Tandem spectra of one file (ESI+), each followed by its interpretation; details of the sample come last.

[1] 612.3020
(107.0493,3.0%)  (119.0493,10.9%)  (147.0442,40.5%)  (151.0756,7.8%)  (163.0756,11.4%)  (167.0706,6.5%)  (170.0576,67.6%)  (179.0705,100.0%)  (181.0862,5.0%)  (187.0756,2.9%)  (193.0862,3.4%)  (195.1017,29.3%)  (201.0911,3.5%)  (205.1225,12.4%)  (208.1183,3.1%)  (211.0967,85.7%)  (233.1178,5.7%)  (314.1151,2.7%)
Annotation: Likely formula C30H42O12 ([M+NH4]+, ion C30H46NO12+). Estimated probability 0.98. It comes off at 351 s.
Fragment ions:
- m/z 233.1178 C14H17O3+
- m/z 211.0967 C11H15O4+
- m/z 205.1225 C13H17O2+
- m/z 195.1017 C11H15O3+
- m/z 181.0862 C10H13O3+
- m/z 179.0705 C10H11O3+
- m/z 170.0576 C8H10O4+•
- m/z 167.0706 C9H11O3+
- m/z 163.0756 C10H11O2+
- m/z 151.0756 C9H11O2+
- m/z 147.0442 C9H7O2+
- m/z 119.0493 C8H7O+

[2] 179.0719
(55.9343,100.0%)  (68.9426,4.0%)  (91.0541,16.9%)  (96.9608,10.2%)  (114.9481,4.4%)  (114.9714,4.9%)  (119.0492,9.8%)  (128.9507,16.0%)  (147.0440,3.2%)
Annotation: Unknown. It comes off at 442 s.

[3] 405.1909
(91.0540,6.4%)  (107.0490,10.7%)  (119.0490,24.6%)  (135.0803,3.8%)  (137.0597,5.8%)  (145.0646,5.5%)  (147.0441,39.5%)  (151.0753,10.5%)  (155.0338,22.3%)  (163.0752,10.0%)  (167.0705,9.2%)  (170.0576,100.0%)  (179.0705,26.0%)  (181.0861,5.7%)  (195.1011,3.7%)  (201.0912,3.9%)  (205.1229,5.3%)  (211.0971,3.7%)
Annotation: Likely formula C22H28O7 ([M+H]+, ion C22H29O7+). Estimated probability 0.79. It comes off at 354 s.
Fragment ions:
- m/z 205.1229 C13H17O2+
- m/z 181.0861 C10H13O3+
- m/z 179.0705 C10H11O3+
- m/z 170.0576 C8H10O4+•
- m/z 167.0705 C9H11O3+
- m/z 163.0752 C10H11O2+
- m/z 155.0338 C7H7O4+
- m/z 151.0753 C9H11O2+
- m/z 147.0441 C9H7O2+
- m/z 145.0646 C10H9O+
- m/z 137.0597 C8H9O2+
- m/z 119.0490 C8H7O+
- m/z 107.0490 C7H7O+
- m/z 91.0540 C7H7+

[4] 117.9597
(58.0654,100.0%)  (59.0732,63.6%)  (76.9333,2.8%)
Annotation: Unassigned. It comes off at 390 s.

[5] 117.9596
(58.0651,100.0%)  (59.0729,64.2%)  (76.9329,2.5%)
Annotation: Unassigned. It comes off at 377 s.

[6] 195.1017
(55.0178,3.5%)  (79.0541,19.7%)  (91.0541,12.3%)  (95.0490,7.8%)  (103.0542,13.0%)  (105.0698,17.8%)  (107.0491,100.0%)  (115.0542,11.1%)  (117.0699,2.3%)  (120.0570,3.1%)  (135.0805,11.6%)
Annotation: Composition C11H15O3+; not identified further. Estimated probability 1.00. Co-elutes with scan 1, which gives this ion as a fragment: possibly formed in the source. It comes off at 354 s.
Fragment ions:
- m/z 135.0805 C9H11O+ (C2H4O2 lost)
- m/z 115.0542 C9H7+ (C2H8O3 lost)
- m/z 107.0491 C7H7O+ (C4H8O2 lost)
- m/z 105.0698 C8H9+ (C3H6O3 lost)
- m/z 103.0542 C8H7+ (C3H8O3 lost)
- m/z 95.0490 C6H7O+
- m/z 91.0541 C7H7+
- m/z 79.0541 C6H7+

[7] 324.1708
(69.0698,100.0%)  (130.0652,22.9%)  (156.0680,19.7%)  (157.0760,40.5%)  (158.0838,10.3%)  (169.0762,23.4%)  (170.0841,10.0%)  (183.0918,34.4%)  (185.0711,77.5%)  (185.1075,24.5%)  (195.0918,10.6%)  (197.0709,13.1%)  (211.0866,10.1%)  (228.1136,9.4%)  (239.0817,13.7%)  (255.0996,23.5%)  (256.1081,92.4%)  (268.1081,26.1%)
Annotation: C19H21N3O2, seen as [M+H]+. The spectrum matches neoechinulin A, N1C(=O)C(=Cc2c(C(C)(C)C=C)[nH]c3ccccc23)NC(=O)C1C (MSI level 2). The spectrum does not separate it from C=CC(C)(C)c1[nH]c2ccccc2c1Cc1[nH]c(=O)c(C)nc1O. It comes off at 445 s.
Fragment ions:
- m/z 268.1081 C15H14N3O2+ (C4H8 lost)
- m/z 256.1081 C14H14N3O2+ (C5H8 lost)
- m/z 255.0996 C14H13N3O2+•
- m/z 239.0817 C14H11N2O2+ (C5H11N lost)
- m/z 228.1136 C13H14N3O+ (C6H8O lost)
- m/z 211.0866 C13H11N2O+
- m/z 197.0709 C12H9N2O+
- m/z 195.0918 C13H11N2+
- m/z 185.1075 C12H13N2+
- m/z 185.0711 C11H9N2O+
- m/z 183.0918 C12H11N2+
- m/z 170.0841 C11H10N2+•
- m/z 169.0762 C11H9N2+
- m/z 158.0838 C10H10N2+•
- m/z 157.0760 C10H9N2+
- m/z 156.0680 C10H8N2+•
- m/z 130.0652 C9H8N+
- m/z 69.0698 C5H9+

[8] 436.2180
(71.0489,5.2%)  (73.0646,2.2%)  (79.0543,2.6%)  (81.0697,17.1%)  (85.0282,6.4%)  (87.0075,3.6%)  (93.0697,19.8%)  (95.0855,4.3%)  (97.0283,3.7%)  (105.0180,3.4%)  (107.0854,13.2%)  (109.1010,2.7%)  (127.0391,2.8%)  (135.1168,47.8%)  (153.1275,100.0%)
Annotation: Likely formula C19H30O10 ([M+NH4]+, ion C19H34NO10+). Estimated probability 1.00. It comes off at 352 s.
Fragment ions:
- m/z 153.1275 C10H17O+
- m/z 135.1168 C10H15+
- m/z 107.0854 C8H11+
- m/z 95.0855 C7H11+
- m/z 93.0697 C7H9+
- m/z 85.0282 C4H5O2+
- m/z 81.0697 C6H9+
- m/z 71.0489 C4H7O+

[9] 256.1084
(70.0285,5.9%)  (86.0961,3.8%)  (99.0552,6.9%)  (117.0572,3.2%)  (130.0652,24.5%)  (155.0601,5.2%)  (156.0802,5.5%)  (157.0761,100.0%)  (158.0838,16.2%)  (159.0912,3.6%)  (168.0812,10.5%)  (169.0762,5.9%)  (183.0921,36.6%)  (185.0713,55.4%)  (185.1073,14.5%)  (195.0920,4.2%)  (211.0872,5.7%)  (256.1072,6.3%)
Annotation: Likely formula C14H13N3O2 ([M+H]+, ion C14H14N3O2+). Estimated probability 0.96. It comes off at 445 s.
Fragment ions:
- m/z 256.1072 C14H14N3O2+ (precursor)
- m/z 211.0872 C13H11N2O+ (CH3NO lost)
- m/z 195.0920 C13H11N2+ (CH3NO2 lost)
- m/z 185.1073 C12H13N2+ (C2HNO2 lost)
- m/z 185.0713 C11H9N2O+ (C3H5NO lost)
- m/z 183.0921 C12H11N2+ (C2H3NO2 lost)
- m/z 169.0762 C11H9N2+ (C3H5NO2 lost)
- m/z 168.0812 C12H10N+ (C2H4N2O2 lost)
- m/z 158.0838 C10H10N2+•
- m/z 157.0761 C10H9N2+ (C4H5NO2 lost)
- m/z 156.0802 C11H10N+
- m/z 155.0601 C10H7N2+
- m/z 130.0652 C9H8N+
- m/z 99.0552 C4H7N2O+
- m/z 70.0285 C3H4NO+
Structure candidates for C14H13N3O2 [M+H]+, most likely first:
- 3-(1H-indol-3-ylmethylidene)-6-methylpiperazine-2,5-dione, CC1NC(=O)C(=Cc2c[nH]c3ccccc23)NC1=O, p=17%
- other, p=83%

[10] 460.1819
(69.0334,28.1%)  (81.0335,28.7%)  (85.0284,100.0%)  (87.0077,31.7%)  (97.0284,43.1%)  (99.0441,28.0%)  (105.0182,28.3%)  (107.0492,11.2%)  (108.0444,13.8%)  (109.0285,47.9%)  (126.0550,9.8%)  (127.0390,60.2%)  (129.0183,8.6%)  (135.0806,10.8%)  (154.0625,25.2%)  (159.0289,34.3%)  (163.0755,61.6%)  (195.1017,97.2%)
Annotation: Likely formula C20H26O11 ([M+NH4]+, ion C20H30NO11+). Estimated probability 1.00. It comes off at 376 s.
Fragment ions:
- m/z 195.1017 C11H15O3+
- m/z 163.0755 C10H11O2+
- m/z 159.0289 C6H7O5+
- m/z 154.0625 C8H10O3+•
- m/z 135.0806 C9H11O+
- m/z 129.0183 C5H5O4+
- m/z 127.0390 C6H7O3+
- m/z 109.0285 C6H5O2+
- m/z 107.0492 C7H7O+
- m/z 105.0182 C3H5O4+
- m/z 99.0441 C5H7O2+
- m/z 97.0284 C5H5O2+
- m/z 87.0077 C3H3O3+
- m/z 85.0284 C4H5O2+
- m/z 81.0335 C5H5O+
- m/z 69.0334 C4H5O+
Structure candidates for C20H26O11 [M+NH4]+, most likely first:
- C=CCc1cc(OC)c(OC2OC(COC(=O)CC(=O)O)C(O)C(O)C2O)c(OC)c1 (in silico), p=11%
- other, p=89%

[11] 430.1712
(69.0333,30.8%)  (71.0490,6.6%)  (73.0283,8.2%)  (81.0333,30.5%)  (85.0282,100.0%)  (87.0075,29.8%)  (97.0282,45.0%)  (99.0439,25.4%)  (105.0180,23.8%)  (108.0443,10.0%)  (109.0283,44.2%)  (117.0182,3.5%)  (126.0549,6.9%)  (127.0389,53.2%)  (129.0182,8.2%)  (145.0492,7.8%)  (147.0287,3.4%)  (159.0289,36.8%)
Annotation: Likely formula C19H24O10 ([M+NH4]+, ion C19H28NO10+). Estimated probability 0.96. It comes off at 382 s.
Fragment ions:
- m/z 159.0289 C6H7O5+
- m/z 145.0492 C6H9O4+
- m/z 129.0182 C5H5O4+
- m/z 127.0389 C6H7O3+
- m/z 109.0283 C6H5O2+
- m/z 105.0180 C3H5O4+
- m/z 99.0439 C5H7O2+
- m/z 97.0282 C5H5O2+
- m/z 87.0075 C3H3O3+
- m/z 85.0282 C4H5O2+
- m/z 81.0333 C5H5O+
- m/z 73.0283 C3H5O2+
- m/z 71.0490 C4H7O+
- m/z 69.0333 C4H5O+
Structure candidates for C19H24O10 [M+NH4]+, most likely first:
- C=CCc1ccc(OC2OC(COC(=O)CC(=O)O)C(O)C(O)C2O)c(OC)c1, p=26%
- other, p=74%

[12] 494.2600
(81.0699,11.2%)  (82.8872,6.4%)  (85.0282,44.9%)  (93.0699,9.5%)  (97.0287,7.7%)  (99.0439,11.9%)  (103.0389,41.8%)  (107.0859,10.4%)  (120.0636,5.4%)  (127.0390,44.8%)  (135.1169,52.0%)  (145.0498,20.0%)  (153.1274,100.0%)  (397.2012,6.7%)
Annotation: Likely formula C22H36O11 ([M+NH4]+, ion C22H40NO11+). Estimated probability 0.97. It comes off at 362 s.
Fragment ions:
- m/z 153.1274 C10H17O+
- m/z 145.0498 C6H9O4+
- m/z 135.1169 C10H15+
- m/z 127.0390 C6H7O3+
- m/z 107.0859 C8H11+
- m/z 103.0389 C4H7O3+
- m/z 99.0439 C5H7O2+
- m/z 97.0287 C5H5O2+
- m/z 93.0699 C7H9+
- m/z 85.0282 C4H5O2+
- m/z 81.0699 C6H9+

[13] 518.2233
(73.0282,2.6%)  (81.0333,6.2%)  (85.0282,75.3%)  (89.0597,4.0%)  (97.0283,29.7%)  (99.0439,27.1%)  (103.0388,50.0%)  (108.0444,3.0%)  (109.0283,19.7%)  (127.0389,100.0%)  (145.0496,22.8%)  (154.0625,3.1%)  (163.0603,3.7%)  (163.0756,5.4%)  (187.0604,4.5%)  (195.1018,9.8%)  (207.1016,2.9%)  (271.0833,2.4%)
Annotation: Likely formula C23H32O12 ([M+NH4]+, ion C23H36NO12+). Likely class: Saccharolipids. Estimated probability 1.00. It comes off at 376 s.
Fragment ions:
- m/z 195.1018 C11H15O3+
- m/z 187.0604 C8H11O5+
- m/z 163.0756 C10H11O2+
- m/z 145.0496 C6H9O4+
- m/z 127.0389 C6H7O3+
- m/z 109.0283 C6H5O2+
- m/z 103.0388 C4H7O3+
- m/z 99.0439 C5H7O2+
- m/z 97.0283 C5H5O2+
- m/z 89.0597 C4H9O2+
- m/z 85.0282 C4H5O2+
- m/z 81.0333 C5H5O+
Structure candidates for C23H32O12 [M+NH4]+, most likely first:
- C=CCc1cc(OC)c(OC2OC(COC(=O)CC(C)(O)CC(=O)O)C(O)C(O)C2O)c(OC)c1 (in silico), p=13%
- other, p=87%

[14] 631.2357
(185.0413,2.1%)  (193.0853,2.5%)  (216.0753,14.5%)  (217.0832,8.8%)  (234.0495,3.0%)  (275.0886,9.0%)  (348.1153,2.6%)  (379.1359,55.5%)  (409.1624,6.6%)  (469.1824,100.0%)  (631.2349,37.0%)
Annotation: Likely formula C30H40O13 ([M+Na]+, ion C30H40NaO13+). Estimated probability 0.95. It comes off at 437 s.
Fragment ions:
- m/z 631.2349 C30H40NaO13+ (precursor)
- m/z 469.1824 C24H30NaO8+
- m/z 409.1624 C22H26NaO6+
- m/z 379.1359 C17H24NaO8+
- m/z 275.0886 C13H16NaO5+
- m/z 217.0832 C11H14NaO3+
- m/z 216.0753 C11H13NaO3+•

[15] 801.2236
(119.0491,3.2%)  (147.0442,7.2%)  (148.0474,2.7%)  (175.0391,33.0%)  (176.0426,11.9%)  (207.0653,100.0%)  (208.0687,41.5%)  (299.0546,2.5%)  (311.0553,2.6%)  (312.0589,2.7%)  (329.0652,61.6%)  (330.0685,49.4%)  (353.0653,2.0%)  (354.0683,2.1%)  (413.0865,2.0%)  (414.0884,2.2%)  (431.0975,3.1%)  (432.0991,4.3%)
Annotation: Likely formula C38H40O19 ([M+H]+, ion C38H41O19+). Estimated probability 0.94. It comes off at 363 s.
Fragment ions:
- m/z 329.0652 C17H13O7+
- m/z 207.0653 C11H11O4+
- m/z 175.0391 C10H7O3+
- m/z 147.0442 C9H7O2+

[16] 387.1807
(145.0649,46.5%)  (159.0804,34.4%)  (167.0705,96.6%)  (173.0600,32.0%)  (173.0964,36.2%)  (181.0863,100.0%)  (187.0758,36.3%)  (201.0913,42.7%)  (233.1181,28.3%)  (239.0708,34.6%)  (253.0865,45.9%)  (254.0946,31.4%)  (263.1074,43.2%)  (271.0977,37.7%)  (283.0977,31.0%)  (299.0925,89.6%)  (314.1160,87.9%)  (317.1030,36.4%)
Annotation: Composition C22H27O6+; not identified further. Estimated probability 1.00. It comes off at 354 s.
Fragment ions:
- m/z 253.0865 C16H13O3+
- m/z 239.0708 C15H11O3+
- m/z 201.0913 C13H13O2+
- m/z 187.0758 C12H11O2+
- m/z 181.0863 C10H13O3+
- m/z 173.0964 C12H13O+
- m/z 173.0600 C11H9O2+
- m/z 167.0705 C9H11O3+
- m/z 159.0804 C11H11O+
- m/z 145.0649 C10H9O+

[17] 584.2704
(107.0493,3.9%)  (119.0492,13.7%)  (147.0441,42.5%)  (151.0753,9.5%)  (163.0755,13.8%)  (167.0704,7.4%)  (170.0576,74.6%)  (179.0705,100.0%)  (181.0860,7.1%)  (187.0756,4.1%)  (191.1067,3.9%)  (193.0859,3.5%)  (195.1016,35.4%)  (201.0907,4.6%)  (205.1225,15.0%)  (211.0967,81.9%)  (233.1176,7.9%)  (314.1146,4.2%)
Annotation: Likely formula C28H38O12 ([M+NH4]+, ion C28H42NO12+). Estimated probability 0.99. It comes off at 354 s.
Fragment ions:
- m/z 233.1176 C14H17O3+
- m/z 211.0967 C11H15O4+
- m/z 205.1225 C13H17O2+
- m/z 201.0907 C13H13O2+
- m/z 195.1016 C11H15O3+
- m/z 187.0756 C12H11O2+
- m/z 181.0860 C10H13O3+
- m/z 179.0705 C10H11O3+
- m/z 170.0576 C8H10O4+•
- m/z 167.0704 C9H11O3+
- m/z 163.0755 C10H11O2+
- m/z 151.0753 C9H11O2+
- m/z 147.0441 C9H7O2+
- m/z 119.0492 C8H7O+

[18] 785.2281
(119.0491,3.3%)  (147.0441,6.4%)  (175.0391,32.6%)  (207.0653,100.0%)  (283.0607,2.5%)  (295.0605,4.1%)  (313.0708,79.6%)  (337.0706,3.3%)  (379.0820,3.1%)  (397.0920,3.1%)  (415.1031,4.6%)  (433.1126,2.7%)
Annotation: Composition C38H41O18+; not identified further. Estimated probability 1.00. It comes off at 381 s.
Fragment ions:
- m/z 415.1031 C21H19O9+
- m/z 313.0708 C17H13O6+
- m/z 295.0605 C17H11O5+
- m/z 207.0653 C11H11O4+
- m/z 175.0391 C10H7O3+
- m/z 147.0441 C9H7O2+

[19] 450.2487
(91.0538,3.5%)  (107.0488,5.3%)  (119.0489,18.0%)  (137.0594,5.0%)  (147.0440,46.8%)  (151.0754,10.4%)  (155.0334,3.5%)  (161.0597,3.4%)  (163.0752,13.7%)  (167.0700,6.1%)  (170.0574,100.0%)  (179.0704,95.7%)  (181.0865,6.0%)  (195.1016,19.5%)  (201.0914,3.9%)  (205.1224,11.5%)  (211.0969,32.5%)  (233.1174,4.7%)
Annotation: Likely formula C24H32O7 ([M+NH4]+, ion C24H36NO7+). Estimated probability 0.99. It comes off at 436 s.
Fragment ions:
- m/z 233.1174 C14H17O3+
- m/z 211.0969 C11H15O4+
- m/z 205.1224 C13H17O2+
- m/z 195.1016 C11H15O3+
- m/z 181.0865 C10H13O3+
- m/z 179.0704 C10H11O3+
- m/z 170.0574 C8H10O4+•
- m/z 167.0700 C9H11O3+
- m/z 163.0752 C10H11O2+
- m/z 151.0754 C9H11O2+
- m/z 147.0440 C9H7O2+
- m/z 137.0594 C8H9O2+
- m/z 119.0489 C8H7O+
- m/z 107.0488 C7H7O+

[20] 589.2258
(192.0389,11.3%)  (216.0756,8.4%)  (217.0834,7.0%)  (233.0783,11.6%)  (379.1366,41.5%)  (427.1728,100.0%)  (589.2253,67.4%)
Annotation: Likely formula C28H38O12 ([M+Na]+, ion C28H38NaO12+). Estimated probability 0.96. It comes off at 353 s.
Fragment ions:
- m/z 589.2253 C28H38NaO12+ (precursor)
- m/z 427.1728 C22H28NaO7+
- m/z 379.1366 C17H24NaO8+
- m/z 233.0783 C11H14NaO4+
- m/z 217.0834 C11H14NaO3+
- m/z 192.0389 C8H9NaO4+•

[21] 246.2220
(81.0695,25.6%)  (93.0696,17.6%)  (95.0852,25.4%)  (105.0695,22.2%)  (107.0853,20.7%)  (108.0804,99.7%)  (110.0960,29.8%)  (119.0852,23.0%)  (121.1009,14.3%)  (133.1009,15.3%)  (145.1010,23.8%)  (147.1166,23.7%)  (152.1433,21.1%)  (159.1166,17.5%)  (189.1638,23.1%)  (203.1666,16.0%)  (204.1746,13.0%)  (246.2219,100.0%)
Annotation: Composition C17H28N+; not identified further. Estimated probability 0.99. It comes off at 442 s.
Fragment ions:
- m/z 246.2219 C17H28N+ (precursor)
- m/z 204.1746 C14H22N+ (C3H6 lost)
- m/z 203.1666 C14H21N+•
- m/z 189.1638 C14H21+ (C3H7N lost)
- m/z 159.1166 C12H15+ (C5H13N lost)
- m/z 152.1433 C10H18N+ (C7H10 lost)
- m/z 147.1166 C11H15+ (C6H13N lost)
- m/z 145.1010 C11H13+
- m/z 133.1009 C10H13+
- m/z 121.1009 C9H13+
- m/z 119.0852 C9H11+
- m/z 110.0960 C7H12N+
- m/z 108.0804 C7H10N+
- m/z 107.0853 C8H11+
- m/z 105.0695 C8H9+
- m/z 95.0852 C7H11+
- m/z 93.0696 C7H9+
- m/z 81.0695 C6H9+

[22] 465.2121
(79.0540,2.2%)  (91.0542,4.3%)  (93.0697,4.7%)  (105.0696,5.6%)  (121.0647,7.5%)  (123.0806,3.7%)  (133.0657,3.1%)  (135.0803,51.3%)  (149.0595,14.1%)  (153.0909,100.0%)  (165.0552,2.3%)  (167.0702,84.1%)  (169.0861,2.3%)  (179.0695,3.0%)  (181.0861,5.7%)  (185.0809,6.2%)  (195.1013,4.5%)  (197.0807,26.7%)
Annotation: Composition C24H33O9+; not identified further. Estimated probability 0.96. It comes off at 441 s.
Fragment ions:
- m/z 197.0807 C10H13O4+
- m/z 195.1013 C11H15O3+
- m/z 185.0809 C9H13O4+
- m/z 181.0861 C10H13O3+
- m/z 167.0702 C9H11O3+
- m/z 153.0909 C9H13O2+
- m/z 149.0595 C9H9O2+
- m/z 135.0803 C9H11O+
- m/z 121.0647 C8H9O+
- m/z 105.0696 C8H9+
- m/z 93.0697 C7H9+
- m/z 91.0542 C7H7+

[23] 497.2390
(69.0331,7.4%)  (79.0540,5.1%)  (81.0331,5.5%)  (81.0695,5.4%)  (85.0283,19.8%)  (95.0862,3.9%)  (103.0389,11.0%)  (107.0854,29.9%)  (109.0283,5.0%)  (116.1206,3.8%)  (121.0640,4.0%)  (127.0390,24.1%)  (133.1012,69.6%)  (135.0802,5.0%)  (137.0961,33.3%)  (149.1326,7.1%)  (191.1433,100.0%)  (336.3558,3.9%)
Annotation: Composition C25H37O10+; not identified further. Estimated probability 1.00. It comes off at 362 s.
Fragment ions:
- m/z 191.1433 C13H19O+
- m/z 149.1326 C11H17+
- m/z 137.0961 C9H13O+
- m/z 135.0802 C9H11O+
- m/z 133.1012 C10H13+
- m/z 127.0390 C6H7O3+
- m/z 109.0283 C6H5O2+
- m/z 107.0854 C8H11+
- m/z 103.0389 C4H7O3+
- m/z 85.0283 C4H5O2+
- m/z 81.0695 C6H9+
- m/z 81.0331 C5H5O+
- m/z 79.0540 C6H7+
- m/z 69.0331 C4H5O+

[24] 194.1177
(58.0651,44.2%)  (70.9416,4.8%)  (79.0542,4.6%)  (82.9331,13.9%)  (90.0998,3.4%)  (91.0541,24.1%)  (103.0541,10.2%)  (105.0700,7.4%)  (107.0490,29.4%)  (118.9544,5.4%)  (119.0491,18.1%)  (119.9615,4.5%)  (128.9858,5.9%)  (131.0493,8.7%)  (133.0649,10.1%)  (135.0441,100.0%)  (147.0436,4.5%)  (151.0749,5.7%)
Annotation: Likely formula C11H15NO2 ([M+H]+, ion C11H16NO2+). Estimated probability 0.91. It comes off at 376 s.
Fragment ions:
- m/z 151.0749 C9H11O2+ (C2H5N lost)
- m/z 135.0441 C8H7O2+ (C3H9N lost)
- m/z 133.0649 C9H9O+ (C2H7NO lost)
- m/z 131.0493 C9H7O+ (C2H9NO lost)
- m/z 119.0491 C8H7O+ (C3H9NO lost)
- m/z 107.0490 C7H7O+ (C4H9NO lost)
- m/z 105.0700 C8H9+ (C3H7NO2 lost)
- m/z 103.0541 C8H7+ (C3H9NO2 lost)
- m/z 91.0541 C7H7+
- m/z 79.0542 C6H7+
- m/z 58.0651 C3H8N+
Structure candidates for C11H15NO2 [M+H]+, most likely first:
- 3,4-Methylenedioxy-N-methylamphetamine (MDMA), CNC(C)Cc1ccc2c(c1)OCO2, p=31%
- n-methylsalsolinol, CC1c2cc(O)c(O)cc2CCN1C, p=4%
- other, p=65%

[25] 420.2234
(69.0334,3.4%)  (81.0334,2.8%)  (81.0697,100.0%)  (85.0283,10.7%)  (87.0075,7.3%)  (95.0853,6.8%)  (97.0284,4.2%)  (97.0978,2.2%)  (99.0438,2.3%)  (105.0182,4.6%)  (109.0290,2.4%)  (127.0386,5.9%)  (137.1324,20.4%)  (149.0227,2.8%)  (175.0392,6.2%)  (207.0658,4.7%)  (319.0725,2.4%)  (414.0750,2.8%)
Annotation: Likely formula C19H30O9 ([M+NH4]+, ion C19H34NO9+). Estimated probability 0.95. It comes off at 425 s.
Fragment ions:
- m/z 207.0658 C11H11O4+
- m/z 175.0392 C10H7O3+
- m/z 137.1324 C10H17+
- m/z 127.0386 C6H7O3+
- m/z 105.0182 C3H5O4+
- m/z 97.0284 C5H5O2+
- m/z 95.0853 C7H11+
- m/z 87.0075 C3H3O3+
- m/z 85.0283 C4H5O2+
- m/z 81.0697 C6H9+
Structure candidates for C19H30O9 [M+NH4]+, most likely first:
- C=CC(C)(CCC=C(C)C)OC1OC(COC(=O)CC(=O)O)C(O)C(O)C1O, p=44%
- CC(C)=CCCC(C)=CCOC1OC(COC(=O)CC(=O)O)C(O)C(O)C1O, p=33%
- other, p=23%

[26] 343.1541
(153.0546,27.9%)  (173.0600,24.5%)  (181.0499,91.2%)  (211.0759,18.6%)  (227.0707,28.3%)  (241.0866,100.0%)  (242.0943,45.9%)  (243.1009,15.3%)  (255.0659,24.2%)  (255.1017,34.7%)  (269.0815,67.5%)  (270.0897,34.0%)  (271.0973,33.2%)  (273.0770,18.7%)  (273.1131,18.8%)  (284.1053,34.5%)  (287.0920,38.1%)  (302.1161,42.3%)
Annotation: Composition C20H23O5+; not identified further. Estimated probability 1.00. It comes off at 438 s.
Fragment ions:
- m/z 287.0920 C16H15O5+ (C4H8 lost)
- m/z 271.0973 C16H15O4+ (C4H8O lost)
- m/z 269.0815 C16H13O4+ (C4H10O lost)
- m/z 255.1017 C16H15O3+ (C4H8O2 lost)
- m/z 255.0659 C15H11O4+ (C5H12O lost)
- m/z 243.1009 C15H15O3+
- m/z 242.0943 C15H14O3+•
- m/z 241.0866 C15H13O3+
- m/z 227.0707 C14H11O3+
- m/z 211.0759 C14H11O2+
- m/z 181.0499 C9H9O4+
- m/z 173.0600 C11H9O2+
- m/z 153.0546 C8H9O3+

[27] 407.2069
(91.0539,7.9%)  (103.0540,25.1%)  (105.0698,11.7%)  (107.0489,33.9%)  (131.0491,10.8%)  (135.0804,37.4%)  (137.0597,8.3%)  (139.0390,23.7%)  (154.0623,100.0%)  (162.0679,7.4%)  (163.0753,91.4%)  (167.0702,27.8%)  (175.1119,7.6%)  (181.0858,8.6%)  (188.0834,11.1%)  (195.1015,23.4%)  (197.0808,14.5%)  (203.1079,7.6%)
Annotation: Likely formula C22H30O7 ([M+H]+, ion C22H31O7+). Estimated probability 0.78. It comes off at 364 s.
Fragment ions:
- m/z 197.0808 C10H13O4+
- m/z 195.1015 C11H15O3+
- m/z 188.0834 C12H12O2+•
- m/z 181.0858 C10H13O3+
- m/z 175.1119 C12H15O+
- m/z 167.0702 C9H11O3+
- m/z 163.0753 C10H11O2+
- m/z 154.0623 C8H10O3+•
- m/z 139.0390 C7H7O3+
- m/z 137.0597 C8H9O2+
- m/z 135.0804 C9H11O+
- m/z 131.0491 C9H7O+
- m/z 107.0489 C7H7O+
- m/z 105.0698 C8H9+
- m/z 103.0540 C8H7+
- m/z 91.0539 C7H7+
Structure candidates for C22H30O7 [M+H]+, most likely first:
- COc1cc(CCC(O)CC(O)CCc2cc(OC)c(O)c(OC)c2)ccc1O, p=14%
- Surinamensinol A, COc1cc(CCCO)ccc1OC(C)C(O)c1cc(OC)c(OC)c(OC)c1, p=7%
- other, p=79%

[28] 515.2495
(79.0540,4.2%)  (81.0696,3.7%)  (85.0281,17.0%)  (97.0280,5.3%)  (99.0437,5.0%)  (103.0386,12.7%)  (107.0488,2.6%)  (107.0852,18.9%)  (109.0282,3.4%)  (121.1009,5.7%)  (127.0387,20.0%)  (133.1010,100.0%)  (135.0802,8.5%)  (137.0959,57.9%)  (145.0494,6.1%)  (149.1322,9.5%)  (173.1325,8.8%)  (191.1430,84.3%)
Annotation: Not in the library, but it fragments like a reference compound (CC1=C(C=CC(C)OC2OC(CO)C(O)C(O)C2OC2OCC(O)(CO)C2O)C(C)(C)CC(=O)C1) offset by +12.0000 = +C. Ion C25H39O11+, neutral C25H38O11. The link is tentative. It comes off at 362 s.
Fragment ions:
- m/z 191.1430 C13H19O+
- m/z 173.1325 C13H17+
- m/z 149.1322 C11H17+
- m/z 145.0494 C6H9O4+
- m/z 137.0959 C9H13O+
- m/z 135.0802 C9H11O+
- m/z 133.1010 C10H13+
- m/z 121.1009 C9H13+
- m/z 109.0282 C6H5O2+
- m/z 107.0852 C8H11+
- m/z 107.0488 C7H7O+
- m/z 97.0280 C5H5O2+
- m/z 85.0281 C4H5O2+
- m/z 81.0696 C6H9+
- m/z 79.0540 C6H7+

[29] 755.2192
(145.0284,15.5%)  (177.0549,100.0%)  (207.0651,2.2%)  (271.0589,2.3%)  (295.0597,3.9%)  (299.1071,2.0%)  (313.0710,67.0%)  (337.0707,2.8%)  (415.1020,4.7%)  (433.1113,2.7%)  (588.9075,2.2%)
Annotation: Likely formula C37H38O17 ([M+H]+, ion C37H39O17+). Likely class: Flavonoids. Estimated probability 0.99. It comes off at 387 s.
Fragment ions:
- m/z 415.1020 C21H19O9+
- m/z 313.0710 C17H13O6+
- m/z 177.0549 C10H9O3+
- m/z 145.0284 C9H5O2+
Structure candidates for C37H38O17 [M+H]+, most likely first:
- COc1cc(C=CC(=O)OCC2OC(c3c(O)cc4oc(-c5ccc(O)cc5)cc(=O)c4c3O)C(OC3OC(C)C(O)C(O)C3O)C(O)C2O)ccc1O (in silico), p=9%
- COc1cc(C=CC(=O)OCC2OC(c3c(O)cc(O)c4c(=O)cc(-c5ccc(O)cc5)oc34)C(OC3OC(C)C(O)C(O)C3O)C(O)C2O)ccc1O (in silico), p=6%
- other, p=85%

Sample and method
Organism or sample type: Piper
Acquired on: Orbitrap ID-X
Preparation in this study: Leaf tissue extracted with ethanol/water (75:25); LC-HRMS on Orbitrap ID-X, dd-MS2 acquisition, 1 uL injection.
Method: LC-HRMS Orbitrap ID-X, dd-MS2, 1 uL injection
Extract: ethanol/water 75:25
Material: leaf
Dataset: Piper Plants LC-HRMS Screening
